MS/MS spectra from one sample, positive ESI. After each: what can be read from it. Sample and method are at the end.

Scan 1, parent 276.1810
1) 60.080(192) C3H10N+
2) 69.070(232) C5H9+
3) 70.065(26)
4) 84.071(27)
5) 85.029(1000) C4H5O2+ loss of C9H21NO3
6) 86.029(117)
7) 97.067(85)
8) 100.039(34)
9) 105.036(30)
10) 115.074(478) C6H11O2+ loss of C7H15NO3
11) 116.076(40)
12) 120.076(33)
13) 132.081(42) C9H10N+ loss of C4H16O5
14) 144.102(38)
15) 147.113(52)
16) 157.047(22)
17) 199.097(165) C10H15O4+ loss of C3H11NO
18) 216.103(42)
19) 218.106(34)
20) 234.069(33)
21) 259.130(23)
22) 276.182(366) C13H26NO5+ (precursor)
Assignment: acylcarnitine; CAR 6:0;O; C13H25NO5; [M+H]+. RT 6.4 min.

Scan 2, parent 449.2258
1) 69.065(52)
2) 72.081(85) C4H10N+
3) 84.043(146)
4) 87.051(60)
5) 126.055(1000) C6H8NO2+
6) 127.053(60)
7) 132.102(67) C6H14NO2+
8) 136.063(62)
9) 141.100(52)
10) 144.060(48)
11) 166.089(99)
12) 168.067(55)
13) 183.113(99) C9H15N2O2+
14) 186.072(55) C3H12N3O6+
15) 187.107(104) C8H15N2O3+
16) 200.141(172)
17) 204.087(180) C8H14NO5+
18) 212.093(267) C13H12N2O+•
19) 213.091(75) C14H13O2+
20) 229.120(309) C13H15N3O+•
21) 246.146(211)
22) 247.146(69)
Assignment: C18H33N4O9+; most likely C18H32N4O9 as [M+H]+. No structure assigned. (p = 0.94). RT 6.4 min.
Structure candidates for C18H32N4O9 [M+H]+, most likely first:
CC(=O)NC1C(NC(=O)CC(N)C(=O)NC(CC(C)C)C(=O)O)OC(CO)C(O)C1O (in silico) (10%)
CCC(C)C(NC(=O)C(N)CC(=O)NC1OC(CO)C(O)C(O)C1NC(C)=O)C(=O)O (in silico) (3%)
none of these (87%)

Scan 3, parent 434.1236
1) 70.063(83)
2) 76.020(310)
3) 76.038(87) C2H6NO2+
4) 116.016(66) C4H6NOS+
5) 122.026(56) C3H8NO2S+
6) 127.038(515) C6H7O3+
7) 129.103(91) C6H13N2O+
8) 136.061(54)
9) 144.011(125) C5H6NO2S+
10) 147.076(84) C5H11N2O3+
11) 162.022(548) C5H8NO3S+
12) 179.048(1000)
13) 180.056(101) C11H6N3+
14) 181.046(60) C4H9N2O6+
15) 202.052(57)
16) 204.065(72) C11H10NO3+
17) 233.063(151)
18) 234.059(50) C12H12NO2S+
19) 245.067(49)
20) 290.078(69) C13H12N3O5+ loss of C3H12O4S
21) 308.093(82)
22) 322.195(67)
Assignment: C16H24N3O9S+; most likely C16H23N3O9S as [M+H]+. No structure assigned. Likely class: Carboxylic acids and derivatives. (p = 0.92). RT 6.5 min.

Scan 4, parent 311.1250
1) 70.066(74)
2) 84.045(165) C4H6NO+
3) 102.055(37) C4H8NO2+ (piece *CCC(N)C(=O)O)
4) 110.075(37)
5) 119.050(76) C8H7O+ loss of C6H12N2O5
6) 123.044(52) C7H7O2+ loss of C7H12N2O4
7) 124.042(38)
8) 129.098(52)
9) 130.049(116) C5H8NO3+ (piece *C(=O)CCC(N)C(=O)O)
10) 136.075(576) C8H10NO+ tyrosine immonium
11) 147.044(128) C9H7O2+ loss of C5H12N2O4
12) 165.054(1000) C9H9O3+ (piece *C(Cc1ccc(O)cc1)C(=O)O)
13) 182.081(377) C9H12NO3+ (piece *NC(Cc1ccc(O)cc1)C(=O)O)
14) 183.080(59)
15) 202.089(50)
16) 213.122(51)
17) 248.093(58)
18) 250.096(40)
19) 271.946(30)
20) 275.176(32)
21) 279.844(50)
22) 294.098(76) C14H16NO6+ loss of NH3
Assignment: Level 2: Glutamyltyrosine | C14H18N2O6 | [M+H]+ | NC(CCC(=O)NC(Cc1ccc(O)cc1)C(=O)O)C(=O)O. (Organic acids and derivatives / Carboxylic acids and derivatives). RT 6.5 min.

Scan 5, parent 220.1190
1) 59.050(39) C3H7O+ loss of C6H11NO4
2) 60.047(33)
3) 67.052(45)
4) 69.069(49) C5H9+ loss of C4H9NO5
5) 70.063(77)
6) 72.044(292) C3H6NO+ loss of C6H12O4
7) 73.028(57) C3H5O2+ loss of C6H13NO3
8) 85.065(175) C5H9O+ loss of C4H9NO4
9) 90.055(1000) C3H8NO2+ loss of C6H10O3
10) 91.055(32)
11) 98.023(222) C4H4NO2+ loss of C5H14O3
12) 103.075(199) C5H11O2+ (piece *C(O)C(C)(C)CO)
13) 116.034(144) C4H6NO3+ (piece *C(=O)NCCC(=O)O)
14) 124.074(70)
15) 142.085(85)
16) 160.096(55) C7H14NO3+ (piece *CNC(=O)C(O)C(C)(C)CO)
17) 166.088(39)
18) 173.080(66)
19) 184.098(110)
20) 202.107(169) C9H16NO4+ loss of H2O
21) 203.109(47)
22) 220.123(61)
Assignment: [M+H]+, C9H17NO5, CC(C)(CO)C(O)C(=O)NCCC(=O)O, pantothenic acid [level 2]. Belongs to Organooxygen compounds. RT 6.6 min.

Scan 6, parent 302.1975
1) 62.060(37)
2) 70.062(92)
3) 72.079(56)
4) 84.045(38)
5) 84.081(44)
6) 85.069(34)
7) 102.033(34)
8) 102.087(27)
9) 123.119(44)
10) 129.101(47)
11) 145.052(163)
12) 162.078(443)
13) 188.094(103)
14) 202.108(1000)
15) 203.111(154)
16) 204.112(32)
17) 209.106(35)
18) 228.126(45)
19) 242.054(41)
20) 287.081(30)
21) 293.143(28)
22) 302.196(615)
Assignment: No annotation. RT 6.6 min.

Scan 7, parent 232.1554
1) 60.081(108) C3H10N+ loss of C8H12O4
2) 61.082(13)
3) 71.049(32) C4H7O+ loss of C7H15NO3
4) 72.081(14)
5) 73.046(11)
6) 74.060(43)
7) 85.028(1000) C4H5O2+ loss of C7H17NO2
8) 86.031(58)
9) 101.074(15)
10) 144.104(10)
11) 155.085(13)
12) 173.081(79) C8H13O4+ loss of C3H9N
13) 174.076(15)
14) 232.155(117) C11H22NO4+ (precursor)
Assignment: CAR 4:0, C11H21NO4, [M+H]+ (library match). Branching and the place of the chain on the backbone are not determined. RT 6.6 min.

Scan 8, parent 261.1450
1) 56.050(57) C3H6N+
2) 84.044(616) C4H6NO+ loss of C7H15NO4
3) 86.096(1000) C5H12N+ loss of C6H9NO5
4) 87.102(38)
5) 102.055(471) C4H8NO2+ loss of C7H13NO3
6) 104.055(62)
7) 130.047(34)
8) 132.013(38)
9) 132.103(601)
10) 141.062(92)
11) 170.023(35)
12) 175.114(21)
13) 175.980(64)
14) 192.044(23)
15) 197.129(375) C10H17N2O2+ loss of CH2O2 + H2O
16) 198.131(91)
17) 198.841(20)
18) 215.134(46)
19) 218.152(19)
20) 243.135(106) C11H19N2O4+ loss of H2O
21) 244.135(40)
22) 245.136(44)
Assignment: C11H21N2O5+; most likely C11H20N2O5 as [M+H]+. No structure assigned. (p = 0.98). RT 6.6 min.
Structure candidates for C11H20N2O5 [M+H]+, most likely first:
Glu-Leu, CC(C)CC(NC(=O)C(N)CCC(=O)O)C(=O)O (50%)
glutamylisoleucine, CCC(C)C(NC(=O)C(N)CCC(=O)O)C(=O)O (4%)
none of these (46%)

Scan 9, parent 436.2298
1) 60.043(255)
2) 70.065(65) C4H8N+
3) 74.060(77) C3H8NO+
4) 84.043(307)
5) 97.027(75)
6) 98.061(86) C5H8NO+
7) 126.055(1000) C6H8NO2+
8) 127.060(161)
9) 132.105(144)
10) 138.054(484) C7H8NO2+
11) 144.066(320) C6H10NO3+
12) 168.066(264) C8H10NO3+
13) 186.075(511) C8H12NO4+
14) 187.081(149)
15) 187.144(257) C9H19N2O2+
16) 188.148(103)
17) 204.087(445) C8H14NO5+
18) 205.084(72)
19) 215.141(107) C13H17N3+•
20) 233.150(665) C10H21N2O4+
21) 234.155(199)
22) 235.155(74)
Assignment: C18H34N3O9+; most likely C18H33N3O9 as [M+H]+. No structure assigned. Likely class: Organooxygen compounds. (p = 0.97). RT 6.6 min.
Structure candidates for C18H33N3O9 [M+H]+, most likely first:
CC(=O)NC1C(OC(C)C(N)C(=O)NC(CC(C)C)C(=O)O)OC(CO)C(O)C1O (in silico) (10%)
CCC(C)C(NC(=O)C(N)C(C)OC1OC(CO)C(O)C(O)C1NC(C)=O)C(=O)O (in silico) (6%)
none of these (84%)

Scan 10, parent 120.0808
1) 51.023(7)
2) 58.996(32)
3) 74.059(35)
4) 76.025(12)
5) 77.038(32) C6H5+ loss of C2H5N
6) 80.050(67) C5H6N+ loss of C3H4
7) 84.080(44)
8) 91.055(20)
9) 93.069(28) C7H9+ loss of HCN
10) 94.074(53)
11) 102.049(30)
12) 103.055(634) C8H7+ loss of NH3
13) 104.058(78)
14) 120.080(1000) C8H10N+ (precursor)
Assignment: The ion is C8H10N+. (p = 1.00). RT 6.7 min.

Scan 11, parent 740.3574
1) 98.058(47)
2) 126.053(269) C4H6N4O+•
3) 138.054(82)
4) 144.063(63)
5) 145.067(41)
6) 168.067(113)
7) 169.065(90)
8) 175.109(77)
9) 186.075(355)
10) 187.077(43)
11) 203.103(444)
12) 204.087(1000)
13) 205.090(76)
14) 205.109(43)
15) 233.149(64) C10H21N2O4+
16) 272.168(51)
17) 298.175(45)
18) 316.183(218)
19) 317.183(43)
20) 334.199(967)
21) 335.201(262)
22) 537.277(78) C32H34FN6O+
Assignment: Level 4: C40H46FN7O6 | [M+H]+. RT 6.7 min.

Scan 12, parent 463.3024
1) 59.074(14)
2) 60.047(10)
3) 60.080(54) C3H10N+
4) 85.028(114) C4H5O2+
5) 98.059(10)
6) 99.044(19)
7) 104.055(14)
8) 131.076(10)
9) 144.102(25)
10) 158.090(11)
11) 173.081(40)
12) 174.084(17)
13) 232.155(1000) C11H22NO4+
14) 233.158(134)
15) 234.155(12)
16) 246.175(19)
17) 421.208(13)
Assignment: The ion is C22H43N2O8+. (p = 0.97). RT 6.8 min.

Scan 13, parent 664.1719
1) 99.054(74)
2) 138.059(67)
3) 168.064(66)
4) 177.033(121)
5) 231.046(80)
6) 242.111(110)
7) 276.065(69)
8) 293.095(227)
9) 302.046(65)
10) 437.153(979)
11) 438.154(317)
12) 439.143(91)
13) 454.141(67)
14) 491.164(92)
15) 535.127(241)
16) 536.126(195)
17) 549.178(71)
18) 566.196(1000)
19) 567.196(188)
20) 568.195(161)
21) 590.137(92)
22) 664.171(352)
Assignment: No confident match or formula. RT 6.8 min.

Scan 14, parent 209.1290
1) 56.051(28)
2) 67.052(42)
3) 70.065(53) C4H8N+ loss of C7H9NO2
4) 74.023(19)
5) 82.065(56) C5H8N+ loss of C6H9NO2
6) 84.081(385) C5H10N+ loss of C6H7NO2
7) 94.064(78) C6H8N+ loss of C5H9NO2
8) 96.082(139) C6H10N+ loss of C5H7NO2
9) 97.081(15)
10) 98.095(31)
11) 105.072(18)
12) 116.069(29)
13) 120.082(32)
14) 122.095(21)
15) 131.090(21)
16) 133.089(60)
17) 134.093(14)
18) 137.105(12)
19) 146.097(27)
20) 148.112(1000) C10H14N+ loss of CH3NO2
21) 149.115(146)
22) 195.114(15)
Assignment: The ion is C11H17N2O2+. (p = 0.95). RT 6.9 min.

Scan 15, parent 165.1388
1) 56.047(40)
2) 67.055(57) C5H7+ loss of C5H10N2
3) 79.053(14)
4) 81.070(40)
5) 82.066(26)
6) 84.080(256) C5H10N+ loss of C5H7N
7) 96.081(60) C6H10N+ loss of C4H7N
8) 98.096(96) C6H12N+ loss of C4H5N
9) 99.099(56)
10) 120.078(40)
11) 133.086(79)
12) 136.112(42) C9H14N+ loss of CH3N
13) 148.112(1000) C10H14N+ loss of NH3
14) 149.115(116)
15) 163.121(40)
16) 165.137(145) C10H17N2+ (precursor)
Assignment: C10H17N2+; most likely C10H16N2 as [M+H]+. No structure assigned. (p = 0.86). RT 6.9 min.
Structure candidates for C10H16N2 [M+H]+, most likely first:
2-(1-methylpyrrol-2-yl)piperidine, Cn1cccc1C1CCCCN1 (7%)
6-(pyrrolidin-2-ylidenemethyl)-2,3,4,5-tetrahydropyridine, C(=C1CCCN1)C1=NCCCC1 (4%)
none of these (89%)

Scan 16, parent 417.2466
1) 58.066(29) C3H8N+
2) 60.045(36) C2H6NO+
3) 70.064(70)
4) 72.080(31) C4H10N+
5) 84.043(60)
6) 86.096(548) C5H12N+
7) 115.090(65)
8) 116.071(47) C5H10NO2+
9) 133.093(51)
10) 156.112(54) C7H14N3O+
11) 158.090(75)
12) 175.120(373) C6H15N4O2+
13) 183.114(26)
14) 225.122(147) C11H17N2O3+ loss of C6H16N4O3
15) 243.137(43)
16) 271.178(82)
17) 272.172(27) C11H22N5O3+ loss of C6H11NO3
18) 375.227(27)
19) 383.215(31)
20) 399.228(55)
21) 400.235(36)
22) 417.245(1000) C17H33N6O6+ (precursor)
Assignment: C17H33N6O6+; most likely C17H32N6O6 as [M+H]+. No structure assigned. Likely class: Polypeptides. (p = 0.94). RT 6.9 min.

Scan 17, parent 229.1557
1) 60.081(126) C3H10N+ loss of C8H11NO3
2) 70.065(573) C4H8N+ loss of C7H13NO3
3) 71.049(29)
4) 71.067(59)
5) 74.060(27)
6) 85.028(1000) C4H5O2+ loss of C7H16N2O
7) 86.031(20)
8) 86.097(27)
9) 144.101(28)
10) 173.080(98)
Assignment: The ion is C11H21N2O3+. (p = 0.98). RT 6.9 min.

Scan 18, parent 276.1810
1) 60.080(182) C3H10N+
2) 69.068(179)
3) 70.067(29)
4) 85.028(1000) C4H5O2+ loss of C9H21NO3
5) 86.006(24)
6) 86.033(47)
7) 97.065(71) C6H9O+ loss of C7H17NO4
8) 103.037(67)
9) 115.075(42) C6H11O2+ loss of C7H15NO3
10) 120.076(23)
11) 132.010(29)
12) 144.101(67)
13) 145.049(86) C6H9O4+ loss of C7H17NO
14) 147.058(22)
15) 158.027(35)
16) 199.099(22)
17) 200.068(17)
18) 200.098(19)
19) 217.107(82) C10H17O5+ loss of C3H9N
20) 218.110(37)
21) 221.094(21)
22) 276.180(196) C13H26NO5+ (precursor)
Assignment: [M+H]+ of CAR 6:0;O, C13H25NO5 (rule-based lipid annotation). RT 7.1 min.

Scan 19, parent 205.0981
1) 91.053(36) C7H7+ loss of C4H6N2O2
2) 114.053(20)
3) 115.056(34)
4) 117.071(28) C9H9+ loss of C2H4N2O2
5) 118.065(105) C8H8N+ loss of C3H5NO2
6) 127.053(20)
7) 130.067(37)
8) 132.080(65) C9H10N+ loss of C2H3NO2
9) 133.088(18)
10) 143.075(34)
11) 144.082(149) C10H10N+ loss of CH3NO2
12) 145.084(55)
13) 146.060(1000) C9H8NO+ loss of C2H5NO
14) 147.065(75)
15) 148.065(20)
16) 159.092(55) C10H11N2+ loss of CH2O2
17) 160.045(18)
18) 160.097(16)
19) 170.063(45)
20) 172.067(17)
21) 188.070(515) C11H10NO2+ loss of NH3
22) 189.074(120)
Assignment: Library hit: Tryptophan; C11H12N2O2; [M+H]+; NC(Cc1c[nH]c2ccccc12)C(=O)O. Could also be O=C(O)CNCc1c[nH]c2ccccc12. (Organoheterocyclic compounds / Indoles and derivatives). RT 7.2 min.

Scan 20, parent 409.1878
1) 86.092(10)
2) 132.081(22)
3) 146.059(35)
4) 159.092(18)
5) 188.071(1000) C11H10NO2+
6) 189.074(130)
7) 190.078(20)
8) 205.097(208) C11H13N2O2+
9) 206.101(29)
10) 226.146(13)
Assignment: The ion is C22H25N4O4+. Likely class: Indoles and derivatives. (p = 0.99). RT 7.2 min.
Structure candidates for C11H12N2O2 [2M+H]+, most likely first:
Tryptophan, NC(Cc1c[nH]c2ccccc12)C(=O)O (30%)
none of these (70%)

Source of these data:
Species: Homo sapiens
MS platform: 6545 Q-TOF LC/MS
Strain: A549
Material: lung cancer cell lysate
Project: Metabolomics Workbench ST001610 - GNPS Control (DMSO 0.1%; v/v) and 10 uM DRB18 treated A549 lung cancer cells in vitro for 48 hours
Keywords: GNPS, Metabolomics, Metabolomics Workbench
